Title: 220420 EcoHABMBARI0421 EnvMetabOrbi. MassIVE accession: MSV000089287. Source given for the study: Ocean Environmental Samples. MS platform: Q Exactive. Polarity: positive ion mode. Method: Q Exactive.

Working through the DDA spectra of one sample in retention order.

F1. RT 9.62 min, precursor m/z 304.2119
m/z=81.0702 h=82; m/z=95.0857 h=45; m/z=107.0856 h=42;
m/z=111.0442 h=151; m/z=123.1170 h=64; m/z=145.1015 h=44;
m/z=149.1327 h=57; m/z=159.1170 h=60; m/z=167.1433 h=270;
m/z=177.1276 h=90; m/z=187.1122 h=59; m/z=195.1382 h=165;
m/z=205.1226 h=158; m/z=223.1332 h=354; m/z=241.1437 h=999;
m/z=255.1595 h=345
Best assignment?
C15H30NO5+; most likely C15H26O5 as [M+NH4]+. No structure assigned.
Peaks:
255.1595: C14H23O4+
241.1437: C13H21O4+
223.1332: C13H19O3+
205.1226: C13H17O2+
195.1382: C12H19O2+
187.1122: C13H15O+
177.1276: C12H17O+
167.1433: C11H19O+
159.1170: C12H15+
149.1327: C11H17+
145.1015: C11H13+
123.1170: C9H15+
111.0442: C6H7O2+
107.0856: C8H11+
95.0857: C7H11+
81.0702: C6H9+

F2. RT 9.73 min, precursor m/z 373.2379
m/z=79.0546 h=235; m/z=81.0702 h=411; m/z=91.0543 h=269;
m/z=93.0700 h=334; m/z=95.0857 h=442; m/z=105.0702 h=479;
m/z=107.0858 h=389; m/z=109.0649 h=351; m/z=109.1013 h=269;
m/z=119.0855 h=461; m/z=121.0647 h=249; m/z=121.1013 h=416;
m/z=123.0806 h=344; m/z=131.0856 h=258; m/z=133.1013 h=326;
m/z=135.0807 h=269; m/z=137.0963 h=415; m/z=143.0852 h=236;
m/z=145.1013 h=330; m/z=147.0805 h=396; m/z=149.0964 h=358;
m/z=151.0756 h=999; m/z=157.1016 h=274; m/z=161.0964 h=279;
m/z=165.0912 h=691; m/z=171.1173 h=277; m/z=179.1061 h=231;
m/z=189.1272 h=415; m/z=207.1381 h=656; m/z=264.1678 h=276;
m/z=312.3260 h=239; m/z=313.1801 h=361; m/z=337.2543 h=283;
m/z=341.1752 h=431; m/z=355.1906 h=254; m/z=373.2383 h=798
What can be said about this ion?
Ion formula C23H33O4+; adduct and structure open.
Peaks:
373.2383: C23H33O4+ (precursor)
313.1801: C20H25O3+
207.1381: C13H19O2+
189.1272: C13H17O+
179.1061: C11H15O2+
171.1173: C13H15+
165.0912: C10H13O2+
161.0964: C11H13O+
157.1016: C12H13+
151.0756: C9H11O2+
149.0964: C10H13O+
147.0805: C10H11O+
145.1013: C11H13+
143.0852: C11H11+
137.0963: C9H13O+
135.0807: C9H11O+
133.1013: C10H13+
131.0856: C10H11+
123.0806: C8H11O+
121.1013: C9H13+
121.0647: C8H9O+
119.0855: C9H11+
109.1013: C8H13+
109.0649: C7H9O+
107.0858: C8H11+
105.0702: C8H9+
95.0857: C7H11+
93.0700: C7H9+
91.0543: C7H7+
81.0702: C6H9+
79.0546: C6H7+

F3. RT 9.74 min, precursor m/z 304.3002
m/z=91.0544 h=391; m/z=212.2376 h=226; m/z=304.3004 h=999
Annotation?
Ion formula C21H38N+; adduct and structure open.
Peaks:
304.3004: C21H38N+ (precursor)
212.2376: C14H30N+
91.0544: C7H7+

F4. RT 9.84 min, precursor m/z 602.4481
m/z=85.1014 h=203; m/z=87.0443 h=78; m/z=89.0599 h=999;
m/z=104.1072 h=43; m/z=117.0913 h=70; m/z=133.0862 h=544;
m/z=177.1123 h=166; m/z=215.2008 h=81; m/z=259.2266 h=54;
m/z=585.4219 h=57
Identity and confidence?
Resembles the [M+NH4]+ spectrum of Polidocanol (CCCCCCCCCCCCOCCOCCOCCOCCOCCOCCOCCOCCOCCO, m/z 600.4681); the precursor differs by +O -CH2. Likely C29H60O11, observed as [M+NH4]+. The link is tentative.
Peaks:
585.4219: C29H61O11+
259.2266: C15H31O3+
215.2008: C13H27O2+
177.1123: C8H17O4+
133.0862: C6H13O3+
117.0913: C6H13O2+
89.0599: C4H9O2+
87.0443: C4H7O2+
85.1014: C6H13+

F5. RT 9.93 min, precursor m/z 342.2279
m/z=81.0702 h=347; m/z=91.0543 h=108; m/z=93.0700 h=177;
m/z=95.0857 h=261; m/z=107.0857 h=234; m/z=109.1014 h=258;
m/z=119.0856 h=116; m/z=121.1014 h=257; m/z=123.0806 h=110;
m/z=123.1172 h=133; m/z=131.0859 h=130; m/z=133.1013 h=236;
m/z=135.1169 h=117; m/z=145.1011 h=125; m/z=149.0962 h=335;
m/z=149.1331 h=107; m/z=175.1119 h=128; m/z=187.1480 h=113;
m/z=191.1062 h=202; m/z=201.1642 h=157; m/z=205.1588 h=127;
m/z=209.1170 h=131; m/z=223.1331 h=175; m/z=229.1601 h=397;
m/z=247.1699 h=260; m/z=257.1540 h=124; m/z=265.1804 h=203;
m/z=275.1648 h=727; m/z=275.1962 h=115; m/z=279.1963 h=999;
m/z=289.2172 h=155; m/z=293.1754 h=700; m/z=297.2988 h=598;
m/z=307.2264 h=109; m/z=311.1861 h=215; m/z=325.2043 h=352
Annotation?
C18H32NO5+; most likely C18H28O5 as [M+NH4]+. No structure assigned.
Peaks:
311.1861: C17H27O5+
293.1754: C17H25O4+
279.1963: C17H27O3+
275.1648: C17H23O3+
265.1804: C16H25O3+
257.1540: C17H21O2+
247.1699: C16H23O2+
229.1601: C16H21O+
223.1331: C13H19O3+
209.1170: C12H17O3+
205.1588: C14H21O+
201.1642: C15H21+
187.1480: C14H19+
175.1119: C12H15O+
149.1331: C11H17+
149.0962: C10H13O+
145.1011: C11H13+
135.1169: C10H15+
133.1013: C10H13+
131.0859: C10H11+
123.1172: C9H15+
123.0806: C8H11O+
121.1014: C9H13+
119.0856: C9H11+
109.1014: C8H13+
107.0857: C8H11+
95.0857: C7H11+
93.0700: C7H9+
91.0543: C7H7+
81.0702: C6H9+

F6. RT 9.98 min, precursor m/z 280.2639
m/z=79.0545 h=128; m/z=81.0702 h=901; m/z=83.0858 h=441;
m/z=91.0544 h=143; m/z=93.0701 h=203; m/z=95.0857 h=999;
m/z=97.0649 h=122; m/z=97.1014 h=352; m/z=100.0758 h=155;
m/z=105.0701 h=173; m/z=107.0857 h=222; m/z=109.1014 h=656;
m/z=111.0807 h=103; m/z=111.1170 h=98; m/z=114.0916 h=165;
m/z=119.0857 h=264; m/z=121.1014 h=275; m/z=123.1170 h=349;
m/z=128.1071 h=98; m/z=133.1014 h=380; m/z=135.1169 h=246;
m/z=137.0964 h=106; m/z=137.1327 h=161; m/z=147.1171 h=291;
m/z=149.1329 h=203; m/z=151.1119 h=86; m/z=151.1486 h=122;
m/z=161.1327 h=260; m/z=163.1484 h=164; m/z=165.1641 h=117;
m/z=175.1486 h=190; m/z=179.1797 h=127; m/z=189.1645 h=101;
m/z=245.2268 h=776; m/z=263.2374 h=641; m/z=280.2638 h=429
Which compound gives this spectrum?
Ion formula C18H34NO+; adduct and structure open. Class: Fatty Acyls.
Peaks:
280.2638: C18H34NO+ (precursor)
263.2374: C18H31O+
245.2268: C18H29+
179.1797: C13H23+
165.1641: C12H21+
163.1484: C12H19+
151.1486: C11H19+
151.1119: C10H15O+
149.1329: C11H17+
147.1171: C11H15+
137.1327: C10H17+
137.0964: C9H13O+
135.1169: C10H15+
133.1014: C10H13+
128.1071: C7H14NO+
123.1170: C9H15+
121.1014: C9H13+
119.0857: C9H11+
114.0916: C6H12NO+
111.1170: C8H15+
111.0807: C7H11O+
109.1014: C8H13+
107.0857: C8H11+
105.0701: C8H9+
100.0758: C5H10NO+
97.1014: C7H13+
97.0649: C6H9O+
95.0857: C7H11+
93.0701: C7H9+
91.0544: C7H7+
83.0858: C6H11+
81.0702: C6H9+
79.0545: C6H7+

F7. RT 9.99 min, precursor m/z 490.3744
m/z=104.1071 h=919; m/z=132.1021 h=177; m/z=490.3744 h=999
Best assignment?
Ion formula C26H52NO7+; adduct and structure open.
Peaks:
490.3744: C26H52NO7+ (precursor)
132.1021: C6H14NO2+
104.1071: C5H14NO+

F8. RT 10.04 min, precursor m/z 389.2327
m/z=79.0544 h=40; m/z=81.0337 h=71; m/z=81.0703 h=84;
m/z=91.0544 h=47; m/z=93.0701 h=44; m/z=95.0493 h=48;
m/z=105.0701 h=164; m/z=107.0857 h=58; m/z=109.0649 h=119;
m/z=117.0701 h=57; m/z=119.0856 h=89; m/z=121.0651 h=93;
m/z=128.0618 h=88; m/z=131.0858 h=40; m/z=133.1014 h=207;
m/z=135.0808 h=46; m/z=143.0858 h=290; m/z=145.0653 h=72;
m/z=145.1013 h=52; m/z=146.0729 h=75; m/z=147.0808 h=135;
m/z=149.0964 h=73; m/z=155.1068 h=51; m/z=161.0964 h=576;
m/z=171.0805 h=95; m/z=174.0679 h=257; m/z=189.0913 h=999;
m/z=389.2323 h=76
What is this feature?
Ion formula C23H33O5+; adduct and structure open.
Peaks:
389.2323: C23H33O5+ (precursor)
189.0913: C12H13O2+
174.0679: C11H10O2+•
171.0805: C12H11O+
161.0964: C11H13O+
155.1068: C9H15O2+
149.0964: C10H13O+
147.0808: C10H11O+
145.1013: C11H13+
145.0653: C10H9O+
143.0858: C11H11+
135.0808: C9H11O+
133.1014: C10H13+
131.0858: C10H11+
121.0651: C8H9O+
119.0856: C9H11+
117.0701: C9H9+
109.0649: C7H9O+
107.0857: C8H11+
105.0701: C8H9+
95.0493: C6H7O+
93.0701: C7H9+
91.0544: C7H7+
81.0703: C6H9+
81.0337: C5H5O+
79.0544: C6H7+

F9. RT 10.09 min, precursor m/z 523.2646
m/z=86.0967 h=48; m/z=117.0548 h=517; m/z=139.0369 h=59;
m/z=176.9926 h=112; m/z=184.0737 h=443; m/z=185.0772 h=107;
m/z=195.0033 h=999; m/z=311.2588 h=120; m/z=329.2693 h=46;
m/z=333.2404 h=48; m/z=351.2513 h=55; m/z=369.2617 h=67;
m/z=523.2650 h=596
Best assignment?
Unknown.

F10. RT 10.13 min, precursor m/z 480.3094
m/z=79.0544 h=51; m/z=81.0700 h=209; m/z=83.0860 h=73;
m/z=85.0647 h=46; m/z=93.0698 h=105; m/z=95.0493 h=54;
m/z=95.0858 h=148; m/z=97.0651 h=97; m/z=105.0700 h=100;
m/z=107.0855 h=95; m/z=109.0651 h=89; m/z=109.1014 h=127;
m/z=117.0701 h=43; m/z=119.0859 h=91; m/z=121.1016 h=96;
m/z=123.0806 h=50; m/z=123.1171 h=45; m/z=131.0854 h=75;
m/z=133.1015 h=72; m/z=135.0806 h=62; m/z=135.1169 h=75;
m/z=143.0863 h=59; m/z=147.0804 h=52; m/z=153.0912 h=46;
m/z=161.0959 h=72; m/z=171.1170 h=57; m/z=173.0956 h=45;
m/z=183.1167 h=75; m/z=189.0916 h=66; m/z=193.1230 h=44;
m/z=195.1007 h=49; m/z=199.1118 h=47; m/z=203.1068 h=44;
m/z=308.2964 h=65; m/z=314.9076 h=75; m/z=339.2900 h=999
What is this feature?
Fragments are those of a lysophosphatidylethanolamine. Mass fits LPE 18:1, C23H46NO7P, as [M+H]+.
Peaks:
339.2900: C21H39O3+
203.1068: C13H15O2+
199.1118: C14H15O+
193.1230: C12H17O2+
189.0916: C12H13O2+
183.1167: C14H15+
173.0956: C12H13O+
171.1170: C13H15+
161.0959: C11H13O+
153.0912: C9H13O2+
147.0804: C10H11O+
143.0863: C11H11+
135.1169: C10H15+
135.0806: C9H11O+
133.1015: C10H13+
131.0854: C10H11+
123.1171: C9H15+
123.0806: C8H11O+
121.1016: C9H13+
119.0859: C9H11+
117.0701: C9H9+
109.1014: C8H13+
109.0651: C7H9O+
107.0855: C8H11+
105.0700: C8H9+
97.0651: C6H9O+
95.0858: C7H11+
95.0493: C6H7O+
93.0698: C7H9+
85.0647: C5H9O+
83.0860: C6H11+
81.0700: C6H9+
79.0544: C6H7+

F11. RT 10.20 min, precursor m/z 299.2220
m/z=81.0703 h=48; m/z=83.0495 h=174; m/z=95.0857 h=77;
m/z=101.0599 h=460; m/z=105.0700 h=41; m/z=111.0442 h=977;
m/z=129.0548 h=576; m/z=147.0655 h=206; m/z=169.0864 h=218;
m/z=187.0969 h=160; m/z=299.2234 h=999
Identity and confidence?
Ion formula C17H31O4+; adduct and structure open. Class: Fatty Acyls.
Peaks:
299.2234: C17H31O4+ (precursor)
187.0969: C9H15O4+
169.0864: C9H13O3+
147.0655: C6H11O4+
129.0548: C6H9O3+
111.0442: C6H7O2+
105.0700: C8H9+
101.0599: C5H9O2+
95.0857: C7H11+
83.0495: C5H7O+
81.0703: C6H9+

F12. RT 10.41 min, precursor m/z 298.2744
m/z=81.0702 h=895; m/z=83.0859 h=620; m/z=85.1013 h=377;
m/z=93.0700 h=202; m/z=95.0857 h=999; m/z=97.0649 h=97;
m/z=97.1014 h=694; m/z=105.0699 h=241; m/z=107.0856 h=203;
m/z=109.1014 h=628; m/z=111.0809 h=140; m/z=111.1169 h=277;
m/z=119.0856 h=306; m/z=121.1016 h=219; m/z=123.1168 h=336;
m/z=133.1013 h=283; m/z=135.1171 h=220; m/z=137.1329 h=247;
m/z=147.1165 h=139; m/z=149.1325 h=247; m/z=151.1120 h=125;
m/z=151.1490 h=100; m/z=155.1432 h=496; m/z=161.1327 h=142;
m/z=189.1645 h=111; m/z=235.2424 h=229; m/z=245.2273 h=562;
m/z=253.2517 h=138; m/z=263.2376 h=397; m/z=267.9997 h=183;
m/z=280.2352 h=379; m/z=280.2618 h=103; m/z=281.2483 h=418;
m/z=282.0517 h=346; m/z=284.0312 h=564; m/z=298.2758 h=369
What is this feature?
Ion formula C18H36NO2+; adduct and structure open. Class: Fatty Acyls.
Peaks:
298.2758: C18H36NO2+ (precursor)
281.2483: C18H33O2+
263.2376: C18H31O+
245.2273: C18H29+
235.2424: C17H31+
161.1327: C12H17+
155.1432: C10H19O+
151.1490: C11H19+
151.1120: C10H15O+
149.1325: C11H17+
147.1165: C11H15+
137.1329: C10H17+
135.1171: C10H15+
133.1013: C10H13+
123.1168: C9H15+
121.1016: C9H13+
119.0856: C9H11+
111.1169: C8H15+
111.0809: C7H11O+
109.1014: C8H13+
107.0856: C8H11+
105.0699: C8H9+
97.1014: C7H13+
97.0649: C6H9O+
95.0857: C7H11+
93.0700: C7H9+
85.1013: C6H13+
83.0859: C6H11+
81.0702: C6H9+

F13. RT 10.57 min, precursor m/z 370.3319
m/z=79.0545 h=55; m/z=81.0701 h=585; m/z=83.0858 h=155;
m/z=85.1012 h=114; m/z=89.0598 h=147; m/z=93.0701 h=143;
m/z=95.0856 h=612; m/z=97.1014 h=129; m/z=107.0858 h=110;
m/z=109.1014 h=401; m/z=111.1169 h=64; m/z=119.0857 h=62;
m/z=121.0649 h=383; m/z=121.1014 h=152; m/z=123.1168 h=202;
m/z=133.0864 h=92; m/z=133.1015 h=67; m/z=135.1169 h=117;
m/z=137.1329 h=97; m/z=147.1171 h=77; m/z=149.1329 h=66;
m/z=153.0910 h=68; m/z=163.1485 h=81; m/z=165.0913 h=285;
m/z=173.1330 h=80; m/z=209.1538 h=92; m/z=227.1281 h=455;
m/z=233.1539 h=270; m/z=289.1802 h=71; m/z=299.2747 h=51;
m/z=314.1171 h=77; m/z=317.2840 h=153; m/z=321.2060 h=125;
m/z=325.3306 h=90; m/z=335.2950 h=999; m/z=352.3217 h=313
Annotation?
Ion formula C22H44NO3+; adduct and structure open.
Peaks:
352.3217: C22H42NO2+
335.2950: C22H39O2+
317.2840: C22H37O+
299.2747: C22H35+
173.1330: C13H17+
165.0913: C10H13O2+
163.1485: C12H19+
153.0910: C9H13O2+
149.1329: C11H17+
147.1171: C11H15+
137.1329: C10H17+
135.1169: C10H15+
133.1015: C10H13+
123.1168: C9H15+
121.1014: C9H13+
121.0649: C8H9O+
119.0857: C9H11+
111.1169: C8H15+
109.1014: C8H13+
107.0858: C8H11+
97.1014: C7H13+
95.0856: C7H11+
93.0701: C7H9+
85.1012: C6H13+
83.0858: C6H11+
81.0701: C6H9+
79.0545: C6H7+

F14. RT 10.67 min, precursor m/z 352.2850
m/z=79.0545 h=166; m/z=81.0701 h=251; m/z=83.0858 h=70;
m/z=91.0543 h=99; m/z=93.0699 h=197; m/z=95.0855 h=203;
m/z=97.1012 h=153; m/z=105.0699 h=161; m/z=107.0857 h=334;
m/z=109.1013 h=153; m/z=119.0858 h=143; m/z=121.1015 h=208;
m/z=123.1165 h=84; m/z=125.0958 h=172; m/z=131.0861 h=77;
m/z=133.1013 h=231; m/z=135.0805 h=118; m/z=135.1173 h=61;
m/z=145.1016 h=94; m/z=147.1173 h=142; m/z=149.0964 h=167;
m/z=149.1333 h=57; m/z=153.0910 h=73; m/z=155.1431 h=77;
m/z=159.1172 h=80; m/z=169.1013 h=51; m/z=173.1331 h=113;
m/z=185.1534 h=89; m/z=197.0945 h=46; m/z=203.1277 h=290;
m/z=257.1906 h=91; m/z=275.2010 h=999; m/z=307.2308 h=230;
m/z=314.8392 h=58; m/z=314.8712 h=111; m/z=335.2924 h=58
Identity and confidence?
Ion formula C21H38NO3+; adduct and structure open.
Peaks:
275.2010: C18H27O2+
257.1906: C18H25O+
185.1534: C11H21O2+
173.1331: C13H17+
169.1013: C13H13+
159.1172: C12H15+
155.1431: C10H19O+
153.0910: C9H13O2+
149.1333: C11H17+
149.0964: C10H13O+
147.1173: C11H15+
145.1016: C11H13+
135.1173: C10H15+
135.0805: C9H11O+
133.1013: C10H13+
131.0861: C10H11+
125.0958: C8H13O+
123.1165: C9H15+
121.1015: C9H13+
119.0858: C9H11+
109.1013: C8H13+
107.0857: C8H11+
105.0699: C8H9+
97.1012: C7H13+
95.0855: C7H11+
93.0699: C7H9+
91.0543: C7H7+
83.0858: C6H11+
81.0701: C6H9+
79.0545: C6H7+

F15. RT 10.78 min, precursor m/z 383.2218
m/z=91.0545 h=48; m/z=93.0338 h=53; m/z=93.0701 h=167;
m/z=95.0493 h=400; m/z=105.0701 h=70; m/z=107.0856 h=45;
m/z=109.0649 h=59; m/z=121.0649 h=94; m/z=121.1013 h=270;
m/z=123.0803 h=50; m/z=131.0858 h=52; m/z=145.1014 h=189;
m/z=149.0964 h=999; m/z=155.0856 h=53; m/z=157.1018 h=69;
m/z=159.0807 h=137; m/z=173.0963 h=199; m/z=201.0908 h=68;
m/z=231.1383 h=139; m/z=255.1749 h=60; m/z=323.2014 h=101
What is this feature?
Ion formula C24H31O4+; adduct and structure open.
Peaks:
323.2014: C22H27O2+
255.1749: C18H23O+
231.1383: C15H19O2+
201.0908: C13H13O2+
173.0963: C12H13O+
159.0807: C11H11O+
157.1018: C12H13+
155.0856: C12H11+
149.0964: C10H13O+
145.1014: C11H13+
131.0858: C10H11+
123.0803: C8H11O+
121.1013: C9H13+
121.0649: C8H9O+
109.0649: C7H9O+
107.0856: C8H11+
105.0701: C8H9+
95.0493: C6H7O+
93.0701: C7H9+
93.0338: C6H5O+
91.0545: C7H7+

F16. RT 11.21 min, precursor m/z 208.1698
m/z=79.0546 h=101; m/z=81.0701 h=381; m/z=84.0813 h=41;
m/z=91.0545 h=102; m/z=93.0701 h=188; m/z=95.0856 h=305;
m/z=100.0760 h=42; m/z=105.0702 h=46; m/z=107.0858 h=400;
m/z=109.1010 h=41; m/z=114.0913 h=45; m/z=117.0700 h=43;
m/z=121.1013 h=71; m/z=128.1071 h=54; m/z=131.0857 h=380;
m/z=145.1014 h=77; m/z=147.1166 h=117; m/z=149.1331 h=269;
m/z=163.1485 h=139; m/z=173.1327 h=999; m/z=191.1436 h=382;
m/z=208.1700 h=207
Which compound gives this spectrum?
Ion formula C13H22NO+; adduct and structure open.
Peaks:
208.1700: C13H22NO+ (precursor)
191.1436: C13H19O+
173.1327: C13H17+
163.1485: C12H19+
149.1331: C11H17+
147.1166: C11H15+
145.1014: C11H13+
131.0857: C10H11+
128.1071: C7H14NO+
121.1013: C9H13+
114.0913: C6H12NO+
109.1010: C8H13+
107.0858: C8H11+
105.0702: C8H9+
100.0760: C5H10NO+
95.0856: C7H11+
93.0701: C7H9+
91.0545: C7H7+
84.0813: C5H10N+
81.0701: C6H9+
79.0546: C6H7+
